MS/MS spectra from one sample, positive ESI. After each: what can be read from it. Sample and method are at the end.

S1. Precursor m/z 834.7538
strong (>30%): 67.055 [C5H7+] 69.071 [C5H9+] 81.070 [C6H9+] 83.086 [C6H11+] 91.058 92.891 95.086 [C7H11+] 97.101 [C7H13+] 109.101 [C8H13+] 137.133 [C10H17+] 489.669 554.317
medium (5-30%): 93.055 [C3H9O3+]
-> Ion C52H100NO6+, likely [M+NH4]+ of C52H96O6; structure open. Elutes at 24.0 min.

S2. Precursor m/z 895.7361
strong (>30%): 67.055 [C5H7+] 81.071 [C6H9+] 95.086 [C7H11+] 319.226 [C18H32NaO3+] 613.482 [C37H66NaO5+] 639.497 [C39H68NaO5+] 895.735 [C55H100NaO7+ (precursor)]
medium (5-30%): 69.071 [C5H9+] 71.086 [C5H11+] 79.055 [C6H7+] 83.086 [C6H11+] 85.102 [C6H13+] 93.070 [C7H9+] 97.102 [C7H13+] 107.086 [C8H11+] 109.101 [C8H13+] 121.101 [C9H13+] 135.117 [C10H15+] 227.857 301.215 [C18H30NaO2+] 577.516 599.504
-> Best ion formula, uncertain: C55H100NaO7+. Elutes at 24.4 min.

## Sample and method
Sample origin: Homo sapiens
Mass spectrometer: Q Exactive Plus
Study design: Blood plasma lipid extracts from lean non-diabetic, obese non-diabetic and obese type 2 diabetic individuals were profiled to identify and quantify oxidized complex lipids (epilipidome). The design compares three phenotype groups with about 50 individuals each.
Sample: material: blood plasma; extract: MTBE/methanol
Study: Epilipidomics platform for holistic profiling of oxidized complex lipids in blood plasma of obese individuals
